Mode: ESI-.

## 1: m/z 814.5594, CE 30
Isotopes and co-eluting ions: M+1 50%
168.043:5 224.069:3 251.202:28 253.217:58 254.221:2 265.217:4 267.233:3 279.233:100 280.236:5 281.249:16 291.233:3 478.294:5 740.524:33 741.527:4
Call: Fragments: 740.524 C41H75NO8P-, 279.233 C18H31O2-, 253.217 C16H29O2-. Lipid: PC 16:1_18:2 (C42H78NO8P, [M+CH3COO]-). Eluted at 9.2 min.

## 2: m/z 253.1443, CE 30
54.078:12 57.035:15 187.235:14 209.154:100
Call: Peaks explained: 209.154 C13H21O2-, 57.035 C3H5O-. Likely formula C14H22O4 ([M-H]-, ion C14H21O4-). Estimated probability 0.98. Eluted at 9.2 min.
Structure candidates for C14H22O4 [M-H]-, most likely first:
  0.32 C=C1C(=O)OC(CCCCCCCC)C1C(=O)O
  0.68 none of these

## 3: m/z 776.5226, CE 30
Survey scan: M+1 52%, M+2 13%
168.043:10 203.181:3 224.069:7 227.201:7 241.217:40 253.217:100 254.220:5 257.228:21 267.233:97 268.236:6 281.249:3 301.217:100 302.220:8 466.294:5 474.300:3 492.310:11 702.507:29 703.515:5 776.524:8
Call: Peaks explained: 301.217 C20H29O2-, 267.233 C17H31O2-, 253.217 C16H29O2-. Likely formula C44H76NO8P ([M-H]-, ion C44H75NO8P-). Estimated probability 0.95. Eluted at 9.2 min.

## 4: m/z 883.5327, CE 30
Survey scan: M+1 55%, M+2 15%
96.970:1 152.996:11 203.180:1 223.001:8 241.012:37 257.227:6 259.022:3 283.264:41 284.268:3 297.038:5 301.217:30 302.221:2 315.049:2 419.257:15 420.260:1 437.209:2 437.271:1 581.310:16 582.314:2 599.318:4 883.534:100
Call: Head-group and chain ions give phosphatidylinositol: PI 18:0_20:5, C47H81O13P, [M-H]-. Eluted at 9.3 min.

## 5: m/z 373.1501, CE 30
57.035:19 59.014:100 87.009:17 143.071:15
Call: Composition C17H25O9-; not identified further. Estimated probability 0.96. Eluted at 9.3 min.

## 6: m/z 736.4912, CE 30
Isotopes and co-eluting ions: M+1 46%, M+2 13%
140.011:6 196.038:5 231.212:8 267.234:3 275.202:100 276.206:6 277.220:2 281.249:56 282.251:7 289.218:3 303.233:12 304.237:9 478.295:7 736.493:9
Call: phosphatidylethanolamine; PE 18:1_18:4; C41H72NO8P; [M-H]-. Chain lengths come from the fragments; sn-positions and double-bond positions are open. Eluted at 9.3 min.

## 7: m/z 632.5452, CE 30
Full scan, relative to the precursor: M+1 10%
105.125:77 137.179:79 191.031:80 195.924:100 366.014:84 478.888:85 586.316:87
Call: No confident match or formula. Eluted at 9.3 min.

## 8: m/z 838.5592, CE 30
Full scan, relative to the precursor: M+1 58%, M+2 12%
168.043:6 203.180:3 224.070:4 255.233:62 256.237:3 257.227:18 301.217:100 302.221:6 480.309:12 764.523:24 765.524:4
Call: Main product ions: 764.523 C43H75NO8P-, 301.217 C20H29O2-, 257.227 C19H29-, 255.233 C16H31O2-. Fragments are those of a phosphatidylcholine. Mass fits PC 16:0_20:5, C44H78NO8P, as [M+CH3COO]-. Eluted at 9.4 min.

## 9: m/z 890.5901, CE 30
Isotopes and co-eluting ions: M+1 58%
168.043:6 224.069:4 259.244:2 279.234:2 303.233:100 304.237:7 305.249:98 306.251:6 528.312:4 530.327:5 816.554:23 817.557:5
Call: Peaks explained: 816.554 C47H79NO8P-, 530.327 C27H49NO7P-, 305.249 C20H33O2-, 303.233 C20H31O2-, 168.043 C4H11NO4P-. [M+CH3COO]- of PC 20:3_20:4, C48H82NO8P (rule-based lipid annotation). Chain lengths come from the fragments; sn-positions and double-bond positions are open. Eluted at 9.4 min.

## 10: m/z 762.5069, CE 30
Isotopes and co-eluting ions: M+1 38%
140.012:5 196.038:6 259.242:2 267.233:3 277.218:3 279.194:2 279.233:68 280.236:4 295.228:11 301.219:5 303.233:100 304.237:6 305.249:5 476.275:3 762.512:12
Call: Peaks explained: 303.233 C20H31O2-, 279.233 C18H31O2-. Head-group and chain ions give phosphatidylethanolamine: PE 18:2_20:4, C43H74NO8P, [M-H]-. Eluted at 9.5 min.

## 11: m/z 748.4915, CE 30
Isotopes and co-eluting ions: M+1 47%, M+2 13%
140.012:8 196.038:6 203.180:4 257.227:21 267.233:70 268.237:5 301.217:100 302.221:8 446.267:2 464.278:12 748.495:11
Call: Main product ions: 301.217 C20H29O2-, 267.233 C17H31O2-. Fragments are those of a phosphatidylethanolamine. Mass fits PE 17:1_20:5, C42H72NO8P, as [M-H]-. Double-bond positions are not determined. Eluted at 9.5 min.

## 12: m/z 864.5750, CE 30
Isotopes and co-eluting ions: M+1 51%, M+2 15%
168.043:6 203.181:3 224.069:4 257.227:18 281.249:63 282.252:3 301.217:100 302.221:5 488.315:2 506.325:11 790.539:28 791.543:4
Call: Fragments: 790.539 C45H77NO8P-, 506.325 C25H49NO7P-, 301.217 C20H29O2-, 281.249 C18H33O2-, 257.227 C19H29-, 168.043 C4H11NO4P-. Fragments are those of a phosphatidylcholine. Mass fits PC 18:1_20:5, C46H80NO8P, as [M+CH3COO]-. Eluted at 9.5 min.

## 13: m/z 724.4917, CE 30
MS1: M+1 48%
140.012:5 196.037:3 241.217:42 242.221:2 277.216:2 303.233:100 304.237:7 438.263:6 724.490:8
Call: Fragments: 438.263 C20H41NO7P-, 303.233 C20H31O2-, 241.217 C15H29O2-, 140.012 C2H7NO4P-. Fragments are those of a phosphatidylethanolamine. Mass fits PE 15:0_20:4, C40H72NO8P, as [M-H]-. Eluted at 9.5 min.

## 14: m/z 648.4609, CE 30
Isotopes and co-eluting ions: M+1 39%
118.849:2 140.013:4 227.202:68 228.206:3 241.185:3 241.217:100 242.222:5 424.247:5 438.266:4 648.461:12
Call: Head-group and chain ions give phosphatidylethanolamine: PE 14:0_15:0, C34H68NO8P, [M-H]-. Branching and the place of the chain on the backbone are not determined. Eluted at 9.6 min.

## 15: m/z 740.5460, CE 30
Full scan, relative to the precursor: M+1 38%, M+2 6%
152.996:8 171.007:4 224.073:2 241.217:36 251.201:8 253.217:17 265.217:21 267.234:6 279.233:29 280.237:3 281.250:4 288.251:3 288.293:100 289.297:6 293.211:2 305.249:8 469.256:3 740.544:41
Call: Not annotated. Eluted at 9.6 min.

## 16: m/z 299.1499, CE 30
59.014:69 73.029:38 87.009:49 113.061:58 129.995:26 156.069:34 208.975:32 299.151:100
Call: Peaks explained: 113.061 C6H9O2-, 87.009 C3H3O3-, 73.029 C3H5O2-, 59.014 C2H3O2-. Composition C15H23O6-; not identified further. Estimated probability 0.98. Eluted at 9.7 min.

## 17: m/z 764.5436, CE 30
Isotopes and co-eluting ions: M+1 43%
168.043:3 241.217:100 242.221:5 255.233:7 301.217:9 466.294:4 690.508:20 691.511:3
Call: [M+CH3COO]- of PC 15:0_15:0, C38H76NO8P (rule-based lipid annotation). Branching and the place of the chain on the backbone are not determined. Eluted at 9.7 min.

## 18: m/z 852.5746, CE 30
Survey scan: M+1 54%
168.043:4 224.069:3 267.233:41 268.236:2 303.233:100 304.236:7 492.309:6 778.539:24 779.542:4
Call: [M+CH3COO]- of PC 17:1_20:4, C45H80NO8P (rule-based lipid annotation). Double-bond positions are not determined. Eluted at 9.8 min.

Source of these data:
Sample origin: Caenorhabditis elegans
Instrument: Thermo Orbitrap ID-X Tribrid
Study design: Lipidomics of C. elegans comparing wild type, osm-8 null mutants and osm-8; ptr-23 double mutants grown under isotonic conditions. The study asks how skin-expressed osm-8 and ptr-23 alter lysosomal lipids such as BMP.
Method: negative mode lipidomics, C18
Material: whole worms (day 1 adults)
Time: day 1 adult
Medium: NGM plates with OP50, 51 mM NaCl
Genotype: wild type
Study: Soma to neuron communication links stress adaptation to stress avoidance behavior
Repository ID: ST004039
